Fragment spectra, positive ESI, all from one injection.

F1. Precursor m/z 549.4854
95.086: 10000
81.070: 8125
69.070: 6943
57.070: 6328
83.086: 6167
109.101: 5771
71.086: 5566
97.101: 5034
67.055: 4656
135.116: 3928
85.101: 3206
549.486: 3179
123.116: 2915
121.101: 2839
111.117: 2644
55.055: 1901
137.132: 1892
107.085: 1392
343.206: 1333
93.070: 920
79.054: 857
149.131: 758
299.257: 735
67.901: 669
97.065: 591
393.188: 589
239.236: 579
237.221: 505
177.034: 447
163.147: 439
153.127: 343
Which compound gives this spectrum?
The ion is C35H65O4+. (p = 1.00). Elutes at 1164 s.
Assigned peaks: 549.486 C35H65O4+ (precursor) | 299.257 C18H35O3+ | 239.236 C16H31O+ | 237.221 C16H29O+ | 163.147 C12H19+ | 137.132 C10H17+ | 135.116 C10H15+ | 123.116 C9H15+ | 121.101 C9H13+ | 111.117 C8H15+ | 109.101 C8H13+ | 107.085 C8H11+ | 97.101 C7H13+ | 97.065 C6H9O+ | 95.086 C7H11+ | 93.070 C7H9+ | 85.101 C6H13+ | 83.086 C6H11+ | 81.070 C6H9+ | 79.054 C6H7+ | 71.086 C5H11+ | 69.070 C5H9+ | 67.055 C5H7+ | 57.070 C4H9+ | 55.055 C4H7+

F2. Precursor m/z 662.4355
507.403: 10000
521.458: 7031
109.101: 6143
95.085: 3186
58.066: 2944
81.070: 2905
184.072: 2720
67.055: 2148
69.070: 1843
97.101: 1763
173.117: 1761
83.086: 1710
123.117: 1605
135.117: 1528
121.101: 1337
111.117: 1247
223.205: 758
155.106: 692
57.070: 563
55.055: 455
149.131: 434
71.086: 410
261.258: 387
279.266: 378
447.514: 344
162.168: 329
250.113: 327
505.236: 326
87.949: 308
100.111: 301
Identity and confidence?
Ion C34H65NO9P+, likely [M+H]+ of C34H64NO9P; structure open. (p = 0.91). Elutes at 1169 s.
Assigned peaks: 507.403 C31H55O5+ | 223.205 C15H27O+ | 184.072 C5H15NO4P+ | 173.117 C9H17O3+ | 155.106 C9H15O2+ | 149.131 C11H17+ | 135.117 C10H15+ | 123.117 C9H15+ | 121.101 C9H13+ | 111.117 C8H15+ | 109.101 C8H13+ | 97.101 C7H13+ | 95.085 C7H11+ | 83.086 C6H11+ | 81.070 C6H9+ | 71.086 C5H11+ | 69.070 C5H9+ | 67.055 C5H7+ | 58.066 C3H8N+ | 57.070 C4H9+ | 55.055 C4H7+

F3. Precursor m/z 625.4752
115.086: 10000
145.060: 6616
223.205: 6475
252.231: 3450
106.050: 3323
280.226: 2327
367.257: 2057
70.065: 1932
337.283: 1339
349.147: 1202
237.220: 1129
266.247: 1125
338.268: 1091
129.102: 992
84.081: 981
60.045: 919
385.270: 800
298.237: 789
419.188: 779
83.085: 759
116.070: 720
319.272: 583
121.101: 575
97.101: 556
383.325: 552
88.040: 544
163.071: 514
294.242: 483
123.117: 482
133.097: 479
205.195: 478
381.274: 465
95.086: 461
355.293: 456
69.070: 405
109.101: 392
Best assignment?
Ion C35H65N2O7+, likely [M+H]+ of C35H64N2O7; structure open. Class: Carboxylic acids and derivatives. (p = 0.99). Elutes at 1172 s.
Ranked candidates for C35H64N2O7 [M+H]+: 0.18 CCCCCC=CCCCCCCCC(=O)OC(CCCCCCC)CCCCCCC(=O)NCC(=O)NC(CO)C(=O)O | 0.09 CC(C)CCCCCCCC=CCCC(=O)OC(CCCCCCCCCC(C)C)CC(=O)NCC(=O)NC(CO)C(=O)O (in silico) | 0.73 something else
Assigned peaks: 385.270 C20H37N2O5+ | 383.325 C22H43N2O3+ | 381.274 C21H37N2O4+ | 367.257 C20H35N2O4+ | 355.293 C20H39N2O3+ | 338.268 C20H36NO3+ | 319.272 C20H35N2O+ | 298.237 C17H32NO3+ | 294.242 C18H32NO2+ | 280.226 C17H30NO2+ | 266.247 C17H32NO+ | 252.231 C16H30NO+ | 237.220 C16H29O+ | 223.205 C15H27O+ | 205.195 C15H25+ | 163.071 C5H11N2O4+ | 145.060 C5H9N2O3+ | 133.097 C5H13N2O2+ | 129.102 C6H13N2O+ | 123.117 C9H15+ | 121.101 C9H13+ | 116.070 C5H10NO2+ | 115.086 C5H11N2O+ | 106.050 C3H8NO3+ | 97.101 C7H13+ | 95.086 C7H11+ | 88.040 C3H6NO2+ | 84.081 C5H10N+ | 83.085 C6H11+ | 70.065 C4H8N+ | 69.070 C5H9+ | 60.045 C2H6NO+

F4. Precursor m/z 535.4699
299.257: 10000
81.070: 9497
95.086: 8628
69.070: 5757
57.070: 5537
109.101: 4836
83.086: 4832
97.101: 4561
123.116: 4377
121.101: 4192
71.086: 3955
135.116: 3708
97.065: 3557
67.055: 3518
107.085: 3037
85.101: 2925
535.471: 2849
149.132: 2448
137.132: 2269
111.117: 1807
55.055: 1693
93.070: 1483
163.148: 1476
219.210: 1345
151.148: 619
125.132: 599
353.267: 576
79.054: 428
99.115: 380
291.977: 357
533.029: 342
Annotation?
The ion is C34H63O4+. Class: Glycerolipids. (p = 1.00). Elutes at 1173 s.
Assigned peaks: 535.471 C34H63O4+ (precursor) | 353.267 C21H37O4+ | 299.257 C18H35O3+ | 219.210 C16H27+ | 163.148 C12H19+ | 151.148 C11H19+ | 149.132 C11H17+ | 137.132 C10H17+ | 135.116 C10H15+ | 125.132 C9H17+ | 123.116 C9H15+ | 121.101 C9H13+ | 111.117 C8H15+ | 109.101 C8H13+ | 107.085 C8H11+ | 97.101 C7H13+ | 97.065 C6H9O+ | 95.086 C7H11+ | 93.070 C7H9+ | 85.101 C6H13+ | 83.086 C6H11+ | 81.070 C6H9+ | 79.054 C6H7+ | 71.086 C5H11+ | 69.070 C5H9+ | 67.055 C5H7+ | 57.070 C4H9+ | 55.055 C4H7+

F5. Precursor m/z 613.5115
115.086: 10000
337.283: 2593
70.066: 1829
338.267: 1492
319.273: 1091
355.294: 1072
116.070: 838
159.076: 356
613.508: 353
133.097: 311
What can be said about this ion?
Ion C35H69N2O6+, likely [M+H]+ of C35H68N2O6; structure open. Class: Carboxylic acids and derivatives. (p = 0.99). Elutes at 1173 s.
Ranked candidates for C35H68N2O6 [M+H]+: 0.13 CC(C)CCCCCCCCCC(O)CC(=O)OC(CCCCCCCCCC(C)C)CC(=O)NC(CCCN)C(=O)O (in silico) | 0.87 something else
Assigned peaks: 613.508 C35H69N2O6+ (precursor) | 355.294 C20H39N2O3+ | 338.267 C20H36NO3+ | 337.283 C20H37N2O2+ | 319.273 C20H35N2O+ | 116.070 C5H10NO2+ | 115.086 C5H11N2O+ | 70.066 C4H8N+

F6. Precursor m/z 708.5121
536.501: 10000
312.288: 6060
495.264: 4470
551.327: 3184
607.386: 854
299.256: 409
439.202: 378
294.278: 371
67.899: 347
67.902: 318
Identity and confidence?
Unassigned. Elutes at 1174 s.

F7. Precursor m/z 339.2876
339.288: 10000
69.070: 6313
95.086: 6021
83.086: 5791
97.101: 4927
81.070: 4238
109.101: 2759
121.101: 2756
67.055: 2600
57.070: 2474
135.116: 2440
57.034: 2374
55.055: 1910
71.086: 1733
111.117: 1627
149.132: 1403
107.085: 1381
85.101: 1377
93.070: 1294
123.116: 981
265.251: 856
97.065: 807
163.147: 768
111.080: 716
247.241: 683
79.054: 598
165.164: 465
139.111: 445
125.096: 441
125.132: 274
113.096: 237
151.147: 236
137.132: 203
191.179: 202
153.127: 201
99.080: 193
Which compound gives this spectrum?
The ion is C21H39O3+. (p = 1.00). Elutes at 1174 s.
Assigned peaks: 339.288 C21H39O3+ (precursor) | 265.251 C18H33O+ loss of C3H6O2 | 247.241 C18H31+ loss of C3H8O3 | 165.164 C12H21+ | 163.147 C12H19+ | 149.132 C11H17+ | 139.111 C9H15O+ | 135.116 C10H15+ | 125.132 C9H17+ | 125.096 C8H13O+ | 123.116 C9H15+ | 121.101 C9H13+ | 111.117 C8H15+ | 111.080 C7H11O+ | 109.101 C8H13+ | 107.085 C8H11+ | 97.101 C7H13+ | 97.065 C6H9O+ | 95.086 C7H11+ | 93.070 C7H9+ | 85.101 C6H13+ | 83.086 C6H11+ | 81.070 C6H9+ | 79.054 C6H7+ | 71.086 C5H11+ | 69.070 C5H9+ | 67.055 C5H7+ | 57.070 C4H9+ | 57.034 C3H5O+ | 55.055 C4H7+

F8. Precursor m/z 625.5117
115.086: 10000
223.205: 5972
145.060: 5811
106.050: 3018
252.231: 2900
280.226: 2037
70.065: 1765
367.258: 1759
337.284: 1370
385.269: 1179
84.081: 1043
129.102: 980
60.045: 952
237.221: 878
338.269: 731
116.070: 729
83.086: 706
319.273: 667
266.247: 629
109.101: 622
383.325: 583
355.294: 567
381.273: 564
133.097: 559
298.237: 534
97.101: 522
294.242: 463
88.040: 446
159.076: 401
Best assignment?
Ion C36H69N2O6+, likely [M+H]+ of C36H68N2O6; structure open. Class: Carboxylic acids and derivatives. (p = 0.92). Elutes at 1175 s.
Assigned peaks: 385.269 C20H37N2O5+ | 383.325 C22H43N2O3+ | 381.273 C21H37N2O4+ | 367.258 C20H35N2O4+ | 355.294 C20H39N2O3+ | 338.269 C20H36NO3+ | 337.284 C20H37N2O2+ | 319.273 C20H35N2O+ | 298.237 C17H32NO3+ | 294.242 C18H32NO2+ | 280.226 C17H30NO2+ | 266.247 C17H32NO+ | 252.231 C16H30NO+ | 237.221 C16H29O+ | 223.205 C15H27O+ | 159.076 C6H11N2O3+ | 145.060 C5H9N2O3+ | 133.097 C5H13N2O2+ | 129.102 C6H13N2O+ | 116.070 C5H10NO2+ | 115.086 C5H11N2O+ | 109.101 C8H13+ | 106.050 C3H8NO3+ | 97.101 C7H13+ | 88.040 C3H6NO2+ | 84.081 C5H10N+ | 83.086 C6H11+ | 70.065 C4H8N+ | 60.045 C2H6NO+

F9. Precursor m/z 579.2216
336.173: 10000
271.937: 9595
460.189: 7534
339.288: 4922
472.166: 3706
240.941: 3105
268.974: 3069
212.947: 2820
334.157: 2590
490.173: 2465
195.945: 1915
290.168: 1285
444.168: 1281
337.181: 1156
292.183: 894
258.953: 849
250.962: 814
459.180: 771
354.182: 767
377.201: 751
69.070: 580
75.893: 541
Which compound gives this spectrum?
No annotation. Elutes at 1178 s.

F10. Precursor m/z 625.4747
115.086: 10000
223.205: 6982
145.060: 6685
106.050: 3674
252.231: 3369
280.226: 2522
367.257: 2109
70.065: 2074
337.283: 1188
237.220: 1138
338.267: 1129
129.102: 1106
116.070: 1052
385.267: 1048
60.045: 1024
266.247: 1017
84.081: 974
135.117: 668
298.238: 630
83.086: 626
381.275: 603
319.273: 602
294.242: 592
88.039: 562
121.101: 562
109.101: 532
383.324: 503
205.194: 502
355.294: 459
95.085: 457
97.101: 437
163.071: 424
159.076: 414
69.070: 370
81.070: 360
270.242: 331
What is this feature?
Ion C35H65N2O7+, likely [M+H]+ of C35H64N2O7; structure open. Class: Carboxylic acids and derivatives. (p = 0.99). Elutes at 1183 s.
Ranked candidates for C35H64N2O7 [M+H]+: 0.18 CCCCCC=CCCCCCCCC(=O)OC(CCCCCCC)CCCCCCC(=O)NCC(=O)NC(CO)C(=O)O | 0.09 CC(C)CCCCCCCC=CCCC(=O)OC(CCCCCCCCCC(C)C)CC(=O)NCC(=O)NC(CO)C(=O)O (in silico) | 0.73 something else
Assigned peaks: 381.275 C21H37N2O4+ | 367.257 C20H35N2O4+ | 355.294 C20H39N2O3+ | 338.267 C20H36NO3+ | 337.283 C20H37N2O2+ | 319.273 C20H35N2O+ | 298.238 C17H32NO3+ | 294.242 C18H32NO2+ | 280.226 C17H30NO2+ | 266.247 C17H32NO+ | 252.231 C16H30NO+ | 237.220 C16H29O+ | 223.205 C15H27O+ | 205.194 C15H25+ | 163.071 C5H11N2O4+ | 159.076 C6H11N2O3+ | 145.060 C5H9N2O3+ | 135.117 C10H15+ | 129.102 C6H13N2O+ | 121.101 C9H13+ | 116.070 C5H10NO2+ | 115.086 C5H11N2O+ | 109.101 C8H13+ | 106.050 C3H8NO3+ | 97.101 C7H13+ | 95.085 C7H11+ | 88.039 C3H6NO2+ | 84.081 C5H10N+ | 83.086 C6H11+ | 70.065 C4H8N+ | 60.045 C2H6NO+

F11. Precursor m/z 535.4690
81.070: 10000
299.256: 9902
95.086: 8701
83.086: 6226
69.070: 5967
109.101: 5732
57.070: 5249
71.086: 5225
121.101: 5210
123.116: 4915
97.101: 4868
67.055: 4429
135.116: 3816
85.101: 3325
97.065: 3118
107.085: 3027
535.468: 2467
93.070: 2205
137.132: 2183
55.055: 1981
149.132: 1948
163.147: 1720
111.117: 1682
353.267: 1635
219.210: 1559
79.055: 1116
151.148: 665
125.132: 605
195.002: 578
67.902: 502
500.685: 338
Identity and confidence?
The ion is C34H63O4+. Class: Glycerolipids. (p = 1.00). Elutes at 1183 s.
Assigned peaks: 535.468 C34H63O4+ (precursor) | 353.267 C21H37O4+ | 299.256 C18H35O3+ | 219.210 C16H27+ | 163.147 C12H19+ | 151.148 C11H19+ | 149.132 C11H17+ | 137.132 C10H17+ | 135.116 C10H15+ | 125.132 C9H17+ | 123.116 C9H15+ | 121.101 C9H13+ | 111.117 C8H15+ | 109.101 C8H13+ | 107.085 C8H11+ | 97.101 C7H13+ | 97.065 C6H9O+ | 95.086 C7H11+ | 93.070 C7H9+ | 85.101 C6H13+ | 83.086 C6H11+ | 81.070 C6H9+ | 79.055 C6H7+ | 71.086 C5H11+ | 69.070 C5H9+ | 67.055 C5H7+ | 57.070 C4H9+ | 55.055 C4H7+

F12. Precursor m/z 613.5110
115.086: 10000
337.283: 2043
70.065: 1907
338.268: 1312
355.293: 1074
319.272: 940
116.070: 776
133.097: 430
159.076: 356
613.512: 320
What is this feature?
Ion C35H69N2O6+, likely [M+H]+ of C35H68N2O6; structure open. Class: Carboxylic acids and derivatives. (p = 0.99). Elutes at 1184 s.
Ranked candidates for C35H68N2O6 [M+H]+: 0.13 CC(C)CCCCCCCCCC(O)CC(=O)OC(CCCCCCCCCC(C)C)CC(=O)NC(CCCN)C(=O)O (in silico) | 0.87 something else
Assigned peaks: 613.512 C35H69N2O6+ (precursor) | 355.293 C20H39N2O3+ | 338.268 C20H36NO3+ | 337.283 C20H37N2O2+ | 133.097 C5H13N2O2+ | 116.070 C5H10NO2+ | 115.086 C5H11N2O+ | 70.065 C4H8N+

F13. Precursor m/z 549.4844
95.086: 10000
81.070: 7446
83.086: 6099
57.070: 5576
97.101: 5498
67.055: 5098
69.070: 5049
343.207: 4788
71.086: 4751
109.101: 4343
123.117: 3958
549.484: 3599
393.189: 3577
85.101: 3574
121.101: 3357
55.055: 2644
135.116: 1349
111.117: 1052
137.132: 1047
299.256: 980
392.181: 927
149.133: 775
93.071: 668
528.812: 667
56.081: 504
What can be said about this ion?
Ion C35H65O4+, likely [M+H-H2O]+ of C35H66O5; structure open. Class: Glycerolipids. (p = 0.95). Elutes at 1186 s.
Assigned peaks: 549.484 C35H65O4+ (precursor) | 299.256 C18H35O3+ | 149.133 C11H17+ | 137.132 C10H17+ | 135.116 C10H15+ | 123.117 C9H15+ | 121.101 C9H13+ | 111.117 C8H15+ | 109.101 C8H13+ | 97.101 C7H13+ | 95.086 C7H11+ | 85.101 C6H13+ | 83.086 C6H11+ | 81.070 C6H9+ | 71.086 C5H11+ | 69.070 C5H9+ | 67.055 C5H7+ | 57.070 C4H9+ | 55.055 C4H7+

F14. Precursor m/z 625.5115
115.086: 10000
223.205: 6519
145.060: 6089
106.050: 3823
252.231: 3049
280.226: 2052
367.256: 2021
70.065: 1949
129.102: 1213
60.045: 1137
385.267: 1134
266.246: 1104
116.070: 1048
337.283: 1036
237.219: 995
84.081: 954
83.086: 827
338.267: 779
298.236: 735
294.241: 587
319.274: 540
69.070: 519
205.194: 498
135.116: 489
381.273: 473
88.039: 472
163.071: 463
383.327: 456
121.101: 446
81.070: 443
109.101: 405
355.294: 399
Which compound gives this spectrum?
Ion C36H69N2O6+, likely [M+H]+ of C36H68N2O6; structure open. Class: Carboxylic acids and derivatives. (p = 0.92). Elutes at 1186 s.
Assigned peaks: 383.327 C22H43N2O3+ | 381.273 C21H37N2O4+ | 338.267 C20H36NO3+ | 319.274 C20H35N2O+ | 298.236 C17H32NO3+ | 294.241 C18H32NO2+ | 280.226 C17H30NO2+ | 266.246 C17H32NO+ | 252.231 C16H30NO+ | 223.205 C15H27O+ | 205.194 C15H25+ | 163.071 C5H11N2O4+ | 145.060 C5H9N2O3+ | 135.116 C10H15+ | 129.102 C6H13N2O+ | 121.101 C9H13+ | 116.070 C5H10NO2+ | 115.086 C5H11N2O+ | 109.101 C8H13+ | 106.050 C3H8NO3+ | 88.039 C3H6NO2+ | 84.081 C5H10N+ | 83.086 C6H11+ | 81.070 C6H9+ | 70.065 C4H8N+ | 69.070 C5H9+ | 60.045 C2H6NO+

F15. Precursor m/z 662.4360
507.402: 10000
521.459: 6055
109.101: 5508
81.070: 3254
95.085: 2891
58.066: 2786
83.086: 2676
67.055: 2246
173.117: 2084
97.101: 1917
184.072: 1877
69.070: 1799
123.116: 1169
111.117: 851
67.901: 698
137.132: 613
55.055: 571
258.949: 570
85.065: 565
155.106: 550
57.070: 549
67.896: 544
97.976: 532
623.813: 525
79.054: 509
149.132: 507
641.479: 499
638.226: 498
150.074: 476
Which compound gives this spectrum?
Ion C34H65NO9P+, likely [M+H]+ of C34H64NO9P; structure open. (p = 0.90). Elutes at 1188 s.
Assigned peaks: 507.402 C31H55O5+ | 184.072 C5H15NO4P+ | 173.117 C9H17O3+ | 155.106 C9H15O2+ | 149.132 C11H17+ | 137.132 C10H17+ | 123.116 C9H15+ | 111.117 C8H15+ | 109.101 C8H13+ | 97.101 C7H13+ | 95.085 C7H11+ | 85.065 C5H9O+ | 83.086 C6H11+ | 81.070 C6H9+ | 79.054 C6H7+ | 69.070 C5H9+ | 67.055 C5H7+ | 58.066 C3H8N+ | 57.070 C4H9+ | 55.055 C4H7+

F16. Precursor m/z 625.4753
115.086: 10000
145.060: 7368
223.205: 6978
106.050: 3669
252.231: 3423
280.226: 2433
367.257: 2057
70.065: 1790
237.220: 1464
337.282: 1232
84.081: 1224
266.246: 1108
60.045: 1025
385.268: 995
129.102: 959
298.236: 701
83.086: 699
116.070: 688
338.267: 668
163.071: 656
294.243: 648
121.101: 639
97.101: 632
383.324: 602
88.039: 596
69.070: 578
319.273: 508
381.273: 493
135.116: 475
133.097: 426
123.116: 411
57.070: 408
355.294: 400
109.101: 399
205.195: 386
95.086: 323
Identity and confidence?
Ion C35H65N2O7+, likely [M+H]+ of C35H64N2O7; structure open. Class: Carboxylic acids and derivatives. (p = 0.99). Elutes at 1193 s.
Ranked candidates for C35H64N2O7 [M+H]+: 0.18 CCCCCC=CCCCCCCCC(=O)OC(CCCCCCC)CCCCCCC(=O)NCC(=O)NC(CO)C(=O)O | 0.09 CC(C)CCCCCCCC=CCCC(=O)OC(CCCCCCCCCC(C)C)CC(=O)NCC(=O)NC(CO)C(=O)O (in silico) | 0.73 something else
Assigned peaks: 385.268 C20H37N2O5+ | 381.273 C21H37N2O4+ | 355.294 C20H39N2O3+ | 338.267 C20H36NO3+ | 319.273 C20H35N2O+ | 298.236 C17H32NO3+ | 294.243 C18H32NO2+ | 280.226 C17H30NO2+ | 266.246 C17H32NO+ | 252.231 C16H30NO+ | 237.220 C16H29O+ | 223.205 C15H27O+ | 163.071 C5H11N2O4+ | 145.060 C5H9N2O3+ | 135.116 C10H15+ | 133.097 C5H13N2O2+ | 129.102 C6H13N2O+ | 123.116 C9H15+ | 121.101 C9H13+ | 116.070 C5H10NO2+ | 115.086 C5H11N2O+ | 106.050 C3H8NO3+ | 97.101 C7H13+ | 88.039 C3H6NO2+ | 84.081 C5H10N+ | 83.086 C6H11+ | 70.065 C4H8N+ | 69.070 C5H9+ | 60.045 C2H6NO+ | 57.070 C4H9+

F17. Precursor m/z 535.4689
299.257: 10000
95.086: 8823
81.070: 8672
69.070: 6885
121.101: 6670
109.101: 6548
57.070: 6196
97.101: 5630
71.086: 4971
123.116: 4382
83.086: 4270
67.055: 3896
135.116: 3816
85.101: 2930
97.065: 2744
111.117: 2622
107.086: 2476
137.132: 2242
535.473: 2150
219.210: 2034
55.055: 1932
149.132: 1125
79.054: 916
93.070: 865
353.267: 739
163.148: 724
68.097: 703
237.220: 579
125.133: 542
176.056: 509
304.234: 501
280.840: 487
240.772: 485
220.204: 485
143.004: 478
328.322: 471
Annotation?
The ion is C34H63O4+. Class: Glycerolipids. (p = 1.00). Elutes at 1194 s.
Assigned peaks: 535.473 C34H63O4+ (precursor) | 353.267 C21H37O4+ | 299.257 C18H35O3+ | 237.220 C16H29O+ | 219.210 C16H27+ | 163.148 C12H19+ | 149.132 C11H17+ | 137.132 C10H17+ | 135.116 C10H15+ | 125.133 C9H17+ | 123.116 C9H15+ | 121.101 C9H13+ | 111.117 C8H15+ | 109.101 C8H13+ | 107.086 C8H11+ | 97.101 C7H13+ | 97.065 C6H9O+ | 95.086 C7H11+ | 93.070 C7H9+ | 85.101 C6H13+ | 83.086 C6H11+ | 81.070 C6H9+ | 79.054 C6H7+ | 71.086 C5H11+ | 69.070 C5H9+ | 67.055 C5H7+ | 57.070 C4H9+ | 55.055 C4H7+

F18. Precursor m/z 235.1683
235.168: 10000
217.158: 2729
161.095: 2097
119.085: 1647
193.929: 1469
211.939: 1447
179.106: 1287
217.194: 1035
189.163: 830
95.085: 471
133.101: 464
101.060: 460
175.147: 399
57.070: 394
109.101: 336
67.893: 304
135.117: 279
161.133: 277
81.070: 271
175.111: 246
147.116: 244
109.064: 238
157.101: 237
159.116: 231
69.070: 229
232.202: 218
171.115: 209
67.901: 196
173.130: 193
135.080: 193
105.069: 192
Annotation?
The ion is C15H23O2+. (p = 1.00). Elutes at 1194 s.
Assigned peaks: 235.168 C15H23O2+ (precursor) | 217.158 C15H21O+ loss of H2O | 189.163 C14H21+ loss of CH2O2 | 179.106 C11H15O2+ loss of C4H8 | 175.147 C13H19+ loss of C2H4O2 | 175.111 C12H15O+ loss of C3H8O | 161.133 C12H17+ loss of C3H6O2 | 161.095 C11H13O+ loss of C4H10O | 159.116 C12H15+ loss of C3H8O2 | 157.101 C12H13+ loss of C3H10O2 | 147.116 C11H15+ loss of C4H8O2 | 135.117 C10H15+ | 135.080 C9H11O+ | 133.101 C10H13+ | 119.085 C9H11+ | 109.101 C8H13+ | 109.064 C7H9O+ | 105.069 C8H9+ | 101.060 C5H9O2+ | 95.085 C7H11+ | 81.070 C6H9+ | 69.070 C5H9+ | 57.070 C4H9+

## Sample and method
Organism: Erythrobacter aquimaris
Instrument: Q Exactive Plus
Preparation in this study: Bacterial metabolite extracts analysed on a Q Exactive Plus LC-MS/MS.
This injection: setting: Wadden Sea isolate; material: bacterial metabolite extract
Project: microbeMASST submission MPI Bremen
MassIVE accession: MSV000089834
